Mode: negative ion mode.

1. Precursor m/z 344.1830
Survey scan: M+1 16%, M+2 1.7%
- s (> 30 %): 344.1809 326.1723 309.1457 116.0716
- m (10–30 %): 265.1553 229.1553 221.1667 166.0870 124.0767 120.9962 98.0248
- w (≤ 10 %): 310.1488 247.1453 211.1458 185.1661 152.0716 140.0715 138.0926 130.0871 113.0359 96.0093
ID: C15H26N3O6-; most likely C15H27N3O6 as [M-H]-. No structure assigned. Class: Polypeptides. It comes off at 5.5 min. Energy setting: 30.
Possible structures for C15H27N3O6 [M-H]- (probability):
- Asp-Leu-Val, CC(C)CC(NC(=O)C(N)CC(=O)O)C(=O)NC(C(=O)O)C(C)C (0.08)
- Asp-Val-Ile, CCC(C)C(NC(=O)C(NC(=O)C(N)CC(=O)O)C(C)C)C(=O)O (0.07)
- Asp-Val-Leu, CC(C)CC(NC(=O)C(NC(=O)C(N)CC(=O)O)C(C)C)C(=O)O (0.06)
- Asp-Ile-Val, CCC(C)C(NC(=O)C(N)CC(=O)O)C(=O)NC(C(=O)O)C(C)C (0.04)
- something else (0.75)
Peaks:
- m/z 98.0248 C4H4NO2-
- m/z 116.0716 C5H10NO2-
- m/z 124.0767 C7H10NO-
- m/z 130.0871 C6H12NO2-
- m/z 152.0716 C8H10NO2- (C7H16N2O4 lost)
- m/z 166.0870 C9H12NO2- (C6H14N2O4 lost)
- m/z 185.1661 C10H21N2O- (C5H5NO5 lost)
- m/z 211.1458 C11H19N2O2- (C4H7NO4 lost)
- m/z 221.1667 C13H21N2O- (C2H5NO5 lost)
- m/z 229.1553 C11H21N2O3- (C4H5NO3 lost)
- m/z 247.1453 C14H19N2O2- (CH7NO4 lost)
- m/z 265.1553 C14H21N2O3- (CH5NO3 lost)
- m/z 309.1457 C15H21N2O5- (H2O + NH3 lost)
- m/z 326.1723 C15H24N3O5- (H2O lost)
- m/z 344.1809 C15H26N3O6- precursor

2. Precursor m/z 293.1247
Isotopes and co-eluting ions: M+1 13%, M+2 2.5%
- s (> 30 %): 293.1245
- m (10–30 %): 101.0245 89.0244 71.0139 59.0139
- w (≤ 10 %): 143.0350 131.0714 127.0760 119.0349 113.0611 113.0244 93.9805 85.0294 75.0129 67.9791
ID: C12H21O8-; most likely C12H22O8 as [M-H]-. No structure assigned. It comes off at 5.5 min. Energy setting: 30.
Peaks:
- m/z 59.0139 C2H3O2-
- m/z 71.0139 C3H3O2-
- m/z 85.0294 C4H5O2-
- m/z 89.0244 C3H5O3-
- m/z 101.0245 C4H5O3- (C8H16O5 lost)
- m/z 113.0244 C5H5O3- (C7H16O5 lost)
- m/z 113.0611 C6H9O2- (C6H12O6 lost)
- m/z 119.0349 C4H7O4- (C8H14O4 lost)
- m/z 127.0760 C7H11O2- (C5H10O6 lost)
- m/z 131.0714 C6H11O3- (C6H10O5 lost)
- m/z 143.0350 C6H7O4- (C6H14O4 lost)
- m/z 293.1245 C12H21O8- precursor

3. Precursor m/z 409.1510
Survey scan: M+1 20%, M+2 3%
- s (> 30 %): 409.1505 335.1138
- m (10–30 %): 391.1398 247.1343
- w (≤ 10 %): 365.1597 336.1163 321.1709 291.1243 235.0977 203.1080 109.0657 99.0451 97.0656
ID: The ion is C20H25O9-. Class: Prenol lipids. It comes off at 5.1 min. Energy setting: 30.
Peaks:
- m/z 99.0451 C5H7O2-
- m/z 235.0977 C13H15O4- (C7H10O5 lost)
- m/z 247.1343 C15H19O3- (C5H6O6 lost)
- m/z 291.1243 C16H19O5- (C4H6O4 lost)
- m/z 321.1709 C18H25O5- (C2O4 lost)
- m/z 335.1138 C17H19O7- (C3H6O2 lost)
- m/z 365.1597 C19H25O7- (CO2 lost)
- m/z 391.1398 C20H23O8- (H2O lost)
- m/z 409.1505 C20H25O9- precursor

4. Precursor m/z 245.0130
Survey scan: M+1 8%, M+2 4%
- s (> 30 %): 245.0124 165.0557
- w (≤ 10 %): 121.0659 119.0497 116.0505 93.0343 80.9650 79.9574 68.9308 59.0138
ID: C9H9O6S-; most likely C9H10O6S as [M-H]-. No structure assigned. It comes off at 5.2 min. Energy setting: 30.
Possible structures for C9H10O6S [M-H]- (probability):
- 2-[4-(sulfooxy)phenyl]propanoic acid, CC(C(=O)O)c1ccc(OS(=O)(=O)O)cc1 (0.13)
- 3-[4-(sulfooxy)phenyl]propanoic acid, O=C(O)CCc1ccc(OS(=O)(=O)O)cc1 (0.12)
- 3-(3-Hydroxyphenyl)propionic acid sulfate, O=C(O)CCc1cccc(OS(=O)(=O)O)c1 (0.11)
- something else (0.64)
Peaks:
- m/z 59.0138 C2H3O2- (C7H6O4S lost)
- m/z 80.9650 HO3S- (C9H8O3 lost)
- m/z 119.0497 C8H7O- (CH2O5S lost)
- m/z 121.0659 C8H9O- (CO5S lost)
- m/z 165.0557 C9H9O3- (SO3 lost)
- m/z 245.0124 C9H9O6S- precursor

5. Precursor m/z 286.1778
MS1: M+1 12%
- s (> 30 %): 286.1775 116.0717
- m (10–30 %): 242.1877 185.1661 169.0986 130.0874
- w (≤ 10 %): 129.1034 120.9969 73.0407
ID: C13H24N3O4-; most likely C13H25N3O4 as [M-H]-. No structure assigned. It comes off at 5.4 min. Energy setting: 30.
Possible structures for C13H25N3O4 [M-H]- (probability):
- Gly-Ile-Val, CCC(C)C(NC(=O)CN)C(=O)NC(C(=O)O)C(C)C (0.07)
- Gly-Leu-Val, CC(C)CC(NC(=O)CN)C(=O)NC(C(=O)O)C(C)C (0.04)
- something else (0.89)
Peaks:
- m/z 73.0407 C2H5N2O-
- m/z 116.0717 C5H10NO2- (C8H14N2O2 lost)
- m/z 129.1034 C6H13N2O- (C7H11NO3 lost)
- m/z 130.0874 C6H12NO2- (C7H12N2O2 lost)
- m/z 169.0986 C8H13N2O2- (C5H11NO2 lost)
- m/z 185.1661 C10H21N2O- (C3H3NO3 lost)
- m/z 242.1877 C12H24N3O2- (CO2 lost)
- m/z 286.1775 C13H24N3O4- precursor

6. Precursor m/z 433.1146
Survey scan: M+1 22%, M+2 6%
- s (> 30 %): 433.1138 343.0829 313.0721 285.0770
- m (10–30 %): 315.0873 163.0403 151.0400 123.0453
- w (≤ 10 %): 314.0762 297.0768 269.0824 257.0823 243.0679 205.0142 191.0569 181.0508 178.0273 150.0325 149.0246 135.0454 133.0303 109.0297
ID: C21H21O10-; most likely C21H22O10 as [M-H]-. No structure assigned. It comes off at 5.2 min. Energy setting: 30.
Peaks:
- m/z 109.0297 C6H5O2-
- m/z 123.0453 C7H7O2-
- m/z 135.0454 C8H7O2-
- m/z 149.0246 C8H5O3-
- m/z 151.0400 C8H7O3-
- m/z 163.0403 C9H7O3-
- m/z 181.0508 C9H9O4-
- m/z 191.0569 C7H11O6-
- m/z 257.0823 C15H13O4- (C6H8O6 lost)
- m/z 269.0824 C16H13O4- (C5H8O6 lost)
- m/z 285.0770 C16H13O5- (C5H8O5 lost)
- m/z 297.0768 C17H13O5- (C4H8O5 lost)
- m/z 313.0721 C17H13O6- (C4H8O4 lost)
- m/z 315.0873 C17H15O6- (C4H6O4 lost)
- m/z 343.0829 C18H15O7- (C3H6O3 lost)
- m/z 433.1138 C21H21O10- precursor

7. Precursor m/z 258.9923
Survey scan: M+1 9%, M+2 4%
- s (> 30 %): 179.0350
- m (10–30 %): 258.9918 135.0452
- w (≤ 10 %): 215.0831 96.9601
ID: C9H7O7S-; most likely C9H8O7S as [M-H]-. No structure assigned. It comes off at 5.2 min. Energy setting: 30.
Possible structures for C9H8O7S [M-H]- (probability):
- caffeic acid 3-sulfate, O=C(O)C=Cc1ccc(O)c(OS(=O)(=O)O)c1 (0.17)
- Caffeic acid 4-O-sulfate, O=C(O)C=Cc1ccc(OS(=O)(=O)O)c(O)c1 (0.17)
- something else (0.66)
Peaks:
- m/z 96.9601 HO4S- (C9H6O3 lost)
- m/z 135.0452 C8H7O2- (CO5S lost)
- m/z 179.0350 C9H7O4- (SO3 lost)
- m/z 258.9918 C9H7O7S- precursor

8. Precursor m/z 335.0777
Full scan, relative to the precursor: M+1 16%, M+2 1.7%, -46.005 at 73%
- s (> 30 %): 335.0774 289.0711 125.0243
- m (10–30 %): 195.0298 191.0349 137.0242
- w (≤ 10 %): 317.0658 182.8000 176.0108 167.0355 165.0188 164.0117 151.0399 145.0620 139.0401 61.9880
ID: The ion is C16H15O8-. It comes off at 5.5 min. Energy setting: 30.
Peaks:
- m/z 125.0243 C6H5O3-
- m/z 137.0242 C7H5O3- (C9H10O5 lost)
- m/z 139.0401 C7H7O3- (C9H8O5 lost)
- m/z 151.0399 C8H7O3- (C8H8O5 lost)
- m/z 165.0188 C8H5O4- (C8H10O4 lost)
- m/z 167.0355 C8H7O4- (C8H8O4 lost)
- m/z 191.0349 C10H7O4- (C6H8O4 lost)
- m/z 195.0298 C9H7O5- (C7H8O3 lost)
- m/z 289.0711 C15H13O6- (CH2O2 lost)
- m/z 317.0658 C16H13O7- (H2O lost)
- m/z 335.0774 C16H15O8- precursor

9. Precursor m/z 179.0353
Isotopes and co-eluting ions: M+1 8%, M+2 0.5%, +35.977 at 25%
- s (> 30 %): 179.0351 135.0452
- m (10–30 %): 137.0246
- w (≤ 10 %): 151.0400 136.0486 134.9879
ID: The ion is C9H7O4-. It comes off at 5.6 min. Energy setting: 30.
Peaks:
- m/z 135.0452 C8H7O2- (CO2 lost)
- m/z 137.0246 C7H5O3- (C2H2O lost)
- m/z 151.0400 C8H7O3- (CO lost)
- m/z 179.0351 C9H7O4- precursor

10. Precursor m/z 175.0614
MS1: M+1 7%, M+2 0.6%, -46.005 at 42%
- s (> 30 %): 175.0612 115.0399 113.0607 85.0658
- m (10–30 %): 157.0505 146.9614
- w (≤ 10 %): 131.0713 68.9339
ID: Putatively 2-Isopropylmalic acid (C7H12O5, [M-H]-): CC(C)C(O)(CC(=O)O)C(=O)O. (Lipids and lipid-like molecules > Fatty Acyls). It comes off at 5.2 min. Energy setting: 30.
Peaks:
- m/z 85.0658 C5H9O- (C2H2O4 lost)
- m/z 113.0607 C6H9O2- (CH2O3 lost)
- m/z 115.0399 C5H7O3- from *C(O)(C(=O)O)C(C)C
- m/z 131.0713 C6H11O3- (CO2 lost)
- m/z 157.0505 C7H9O4- (H2O lost)
- m/z 175.0612 C7H11O5- precursor

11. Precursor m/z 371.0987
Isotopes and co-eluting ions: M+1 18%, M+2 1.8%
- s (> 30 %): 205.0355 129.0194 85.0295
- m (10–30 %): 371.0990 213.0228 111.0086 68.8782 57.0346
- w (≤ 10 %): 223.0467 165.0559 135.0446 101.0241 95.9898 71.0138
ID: C16H19O10-; most likely C16H20O10 as [M-H]-. No structure assigned. It comes off at 5.5 min. Energy setting: 30.
Peaks:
- m/z 57.0346 C3H5O-
- m/z 71.0138 C3H3O2-
- m/z 85.0295 C4H5O2-
- m/z 101.0241 C4H5O3-
- m/z 111.0086 C5H3O3-
- m/z 129.0194 C5H5O4-
- m/z 135.0446 C8H7O2-
- m/z 165.0559 C9H9O3-
- m/z 205.0355 C7H9O7- (C9H10O3 lost)
- m/z 223.0467 C7H11O8- (C9H8O2 lost)
- m/z 371.0990 C16H19O10- precursor

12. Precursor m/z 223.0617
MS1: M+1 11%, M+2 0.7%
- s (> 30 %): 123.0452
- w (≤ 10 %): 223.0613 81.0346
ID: C11H11O5-; most likely C11H12O5 as [M-H]-. No structure assigned. It comes off at 5.1 min. Energy setting: 30.
Possible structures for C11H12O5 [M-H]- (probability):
- 4-(2,4-dihydroxy-6-methylphenyl)-4-oxobutanoic acid, Cc1cc(O)cc(O)c1C(=O)CCC(=O)O (0.18)
- O=C(O)CCC(=O)Cc1cc(O)cc(O)c1 (in silico) (0.06)
- something else (0.76)
Peaks:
- m/z 81.0346 C5H5O- (C6H6O4 lost)
- m/z 123.0452 C7H7O2- (C4H4O3 lost)
- m/z 223.0613 C11H11O5- precursor

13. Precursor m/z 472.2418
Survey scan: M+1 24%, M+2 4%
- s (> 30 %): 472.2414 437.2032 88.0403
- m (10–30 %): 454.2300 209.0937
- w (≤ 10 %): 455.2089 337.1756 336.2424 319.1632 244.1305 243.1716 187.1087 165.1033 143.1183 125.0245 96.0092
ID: C20H34N5O8-; most likely C20H35N5O8 as [M-H]-. No structure assigned. Class: Polypeptides. It comes off at 5.5 min. Energy setting: 30.
Peaks:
- m/z 88.0403 C3H6NO2-
- m/z 96.0092 C4H2NO2-
- m/z 125.0245 C6H5O3-
- m/z 143.1183 C7H15N2O-
- m/z 165.1033 C9H13N2O-
- m/z 187.1087 C8H15N2O3-
- m/z 209.0937 C10H13N2O3-
- m/z 243.1716 C12H23N2O3-
- m/z 244.1305 C10H18N3O4-
- m/z 319.1632 C12H23N4O6- (C8H11NO2 lost)
- m/z 437.2032 C20H29N4O7- (H2O + NH3 lost)
- m/z 454.2300 C20H32N5O7- (H2O lost)
- m/z 472.2414 C20H34N5O8- precursor

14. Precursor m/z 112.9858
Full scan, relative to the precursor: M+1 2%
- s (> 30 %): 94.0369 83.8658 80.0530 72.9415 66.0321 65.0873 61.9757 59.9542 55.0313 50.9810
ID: Unassigned. It comes off at 5.3 min. Energy setting: 30.

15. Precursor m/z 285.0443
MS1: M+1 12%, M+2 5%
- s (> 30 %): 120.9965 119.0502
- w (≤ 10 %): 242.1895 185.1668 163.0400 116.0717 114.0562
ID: C12H13O6S-; most likely C12H14O6S as [M-H]-. No structure assigned. Class: Phenylpropanoic acids. It comes off at 5.3 min. Energy setting: 30.
Peaks:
- m/z 119.0502 C8H7O- (C4H6O5S lost)
- m/z 120.9965 C3H5O3S- (C9H8O3 lost)
- m/z 163.0400 C9H7O3- (C3H6O3S lost)

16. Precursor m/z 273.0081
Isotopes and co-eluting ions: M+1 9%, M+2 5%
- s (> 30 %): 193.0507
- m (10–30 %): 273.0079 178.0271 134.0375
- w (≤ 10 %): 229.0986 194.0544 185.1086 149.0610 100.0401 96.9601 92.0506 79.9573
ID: C10H9O7S-; most likely C10H10O7S as [M-H]-. No structure assigned. Class: Cinnamic acids and derivatives. It comes off at 5.4 min. Energy setting: 30.
Possible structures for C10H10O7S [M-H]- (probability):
- ferulic acid 4-sulfate, COc1cc(C=CC(=O)O)ccc1OS(=O)(=O)O (0.48)
- Isoferulic acid 3-sulfate, COc1ccc(C=CC(=O)O)cc1OS(=O)(=O)O (0.09)
- something else (0.43)
Peaks:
- m/z 96.9601 HO4S- (C10H8O3 lost)
- m/z 134.0375 C8H6O2-•
- m/z 149.0610 C9H9O2- (CO5S lost)
- m/z 178.0271 C9H6O4-•
- m/z 193.0507 C10H9O4- (SO3 lost)
- m/z 273.0079 C10H9O7S- precursor

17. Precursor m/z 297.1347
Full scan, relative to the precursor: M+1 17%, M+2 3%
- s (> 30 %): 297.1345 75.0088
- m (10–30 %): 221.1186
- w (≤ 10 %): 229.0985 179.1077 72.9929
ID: C15H21O6-; most likely C15H22O6 as [M-H]-. No structure assigned. It comes off at 5.6 min. Energy setting: 30.
Peaks:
- m/z 72.9929 C2HO3-
- m/z 75.0088 C2H3O3-
- m/z 179.1077 C11H15O2- (C4H6O4 lost)
- m/z 221.1186 C13H17O3- (C2H4O3 lost)
- m/z 297.1345 C15H21O6- precursor

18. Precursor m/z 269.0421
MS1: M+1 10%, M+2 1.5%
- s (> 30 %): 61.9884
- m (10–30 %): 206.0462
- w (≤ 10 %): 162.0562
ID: The ion is C10H9N2O7-. It comes off at 5.3 min. Energy setting: 30.

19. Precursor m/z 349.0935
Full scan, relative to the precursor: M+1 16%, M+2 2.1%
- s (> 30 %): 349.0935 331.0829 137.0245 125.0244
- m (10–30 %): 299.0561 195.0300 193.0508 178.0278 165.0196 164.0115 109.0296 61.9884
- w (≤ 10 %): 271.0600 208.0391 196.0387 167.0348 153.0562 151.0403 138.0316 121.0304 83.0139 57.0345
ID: The ion is C17H17O8-. Class: Flavonoids. It comes off at 5.3 min. Energy setting: 30.
Peaks:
- m/z 57.0345 C3H5O-
- m/z 83.0139 C4H3O2-
- m/z 109.0296 C6H5O2-
- m/z 121.0304 C7H5O2-
- m/z 125.0244 C6H5O3-
- m/z 137.0245 C7H5O3-
- m/z 151.0403 C8H7O3- (C9H10O5 lost)
- m/z 153.0562 C8H9O3- (C9H8O5 lost)
- m/z 165.0196 C8H5O4- (C9H12O4 lost)
- m/z 167.0348 C8H7O4- (C9H10O4 lost)
- m/z 178.0278 C9H6O4-•
- m/z 193.0508 C10H9O4- (C7H8O4 lost)
- m/z 195.0300 C9H7O5- (C8H10O3 lost)
- m/z 299.0561 C16H11O6- (CH6O2 lost)
- m/z 331.0829 C17H15O7- (H2O lost)
- m/z 349.0935 C17H17O8- precursor

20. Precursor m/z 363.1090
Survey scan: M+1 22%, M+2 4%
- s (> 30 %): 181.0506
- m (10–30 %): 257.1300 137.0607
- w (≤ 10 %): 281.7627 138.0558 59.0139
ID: The ion is C18H19O8-. Class: Phenylpropanoic acids. It comes off at 5.5 min. Energy setting: 30.
Peaks:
- m/z 59.0139 C2H3O2-
- m/z 137.0607 C8H9O2-
- m/z 181.0506 C9H9O4- (C9H10O4 lost)

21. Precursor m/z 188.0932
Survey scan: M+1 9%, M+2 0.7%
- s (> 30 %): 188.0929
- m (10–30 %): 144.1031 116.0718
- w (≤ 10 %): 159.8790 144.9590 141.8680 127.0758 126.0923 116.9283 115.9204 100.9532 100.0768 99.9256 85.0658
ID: The ion is C8H14NO4-. Class: Carboxylic acids and derivatives. It comes off at 5.4 min. Energy setting: 30.
Peaks:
- m/z 85.0658 C5H9O- (C3H5NO3 lost)
- m/z 100.0768 C5H10NO- (C3H4O3 lost)
- m/z 116.0718 C5H10NO2- (C3H4O2 lost)
- m/z 126.0923 C7H12NO- (CH2O3 lost)
- m/z 127.0758 C7H11O2- (CH3NO2 lost)
- m/z 144.1031 C7H14NO2- (CO2 lost)
- m/z 188.0929 C8H14NO4- precursor

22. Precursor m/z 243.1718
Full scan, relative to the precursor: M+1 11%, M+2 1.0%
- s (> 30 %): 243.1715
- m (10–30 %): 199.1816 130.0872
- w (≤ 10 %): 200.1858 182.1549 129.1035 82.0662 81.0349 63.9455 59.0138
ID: The ion is C12H23N2O3-. Class: Carboxylic acids and derivatives. It comes off at 5.6 min. Energy setting: 30.
Peaks:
- m/z 59.0138 C2H3O2- (C10H20N2O lost)
- m/z 81.0349 C5H5O- (C7H18N2O2 lost)
- m/z 82.0662 C5H8N- (C7H15NO3 lost)
- m/z 129.1035 C6H13N2O- (C6H10O2 lost)
- m/z 130.0872 C6H12NO2- (C6H11NO lost)
- m/z 182.1549 C11H20NO- (CH3NO2 lost)
- m/z 199.1816 C11H23N2O- (CO2 lost)
- m/z 243.1715 C12H23N2O3- precursor

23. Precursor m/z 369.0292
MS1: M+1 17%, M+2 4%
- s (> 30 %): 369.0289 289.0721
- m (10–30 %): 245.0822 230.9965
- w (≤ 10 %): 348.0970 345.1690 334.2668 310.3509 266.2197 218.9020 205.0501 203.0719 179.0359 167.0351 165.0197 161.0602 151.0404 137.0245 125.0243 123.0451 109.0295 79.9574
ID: The ion is C15H13O9S-. Class: Flavonoids. It comes off at 5.3 min. Energy setting: 30.
Peaks:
- m/z 109.0295 C6H5O2-
- m/z 123.0451 C7H7O2-
- m/z 125.0243 C6H5O3-
- m/z 137.0245 C7H5O3-
- m/z 151.0404 C8H7O3-
- m/z 161.0602 C10H9O2-
- m/z 165.0197 C8H5O4-
- m/z 167.0351 C8H7O4-
- m/z 203.0719 C12H11O3- (C3H2O6S lost)
- m/z 205.0501 C11H9O4- (C4H4O5S lost)
- m/z 230.9965 C8H7O6S- (C7H6O3 lost)
- m/z 245.0822 C14H13O4- (CO5S lost)
- m/z 289.0721 C15H13O6- (SO3 lost)
- m/z 369.0289 C15H13O9S- precursor

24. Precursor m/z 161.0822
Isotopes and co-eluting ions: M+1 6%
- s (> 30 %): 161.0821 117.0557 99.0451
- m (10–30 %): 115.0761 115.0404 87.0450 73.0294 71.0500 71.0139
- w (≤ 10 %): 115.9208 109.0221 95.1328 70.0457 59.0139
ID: The ion is C7H13O4-. It comes off at 5.1 min. Energy setting: 30.
Peaks:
- m/z 59.0139 C2H3O2- (C5H10O2 lost)
- m/z 71.0139 C3H3O2- (C4H10O2 lost)
- m/z 71.0500 C4H7O- (C3H6O3 lost)
- m/z 73.0294 C3H5O2- (C4H8O2 lost)
- m/z 87.0450 C4H7O2- (C3H6O2 lost)
- m/z 99.0451 C5H7O2- (C2H6O2 lost)
- m/z 115.0404 C5H7O3- (C2H6O lost)
- m/z 115.0761 C6H11O2- (CH2O2 lost)
- m/z 117.0557 C5H9O3- (C2H4O lost)
- m/z 161.0821 C7H13O4- precursor

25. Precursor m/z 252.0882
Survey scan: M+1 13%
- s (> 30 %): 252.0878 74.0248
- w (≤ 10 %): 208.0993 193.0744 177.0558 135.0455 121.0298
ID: C12H14NO5-; most likely C12H15NO5 as [M-H]-. No structure assigned. Class: Carboxylic acids and derivatives. It comes off at 5.5 min. Energy setting: 30.
Possible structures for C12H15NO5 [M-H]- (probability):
- 2-[3-(3-hydroxy-4-methoxyphenyl)propanoylamino]acetic acid, COc1ccc(CCC(=O)NCC(=O)O)cc1O (in silico) (0.07)
- 2-[3-(4-hydroxy-3-methoxyphenyl)propanoylamino]acetic acid, COc1cc(CCC(=O)NCC(=O)O)ccc1O (in silico) (0.04)
- something else (0.89)
Peaks:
- m/z 74.0248 C2H4NO2- (C10H10O3 lost)
- m/z 135.0455 C8H7O2- (C4H7NO3 lost)
- m/z 252.0878 C12H14NO5- precursor

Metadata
Mass spectrometer: Thermo Scientific Q Exactive Plus
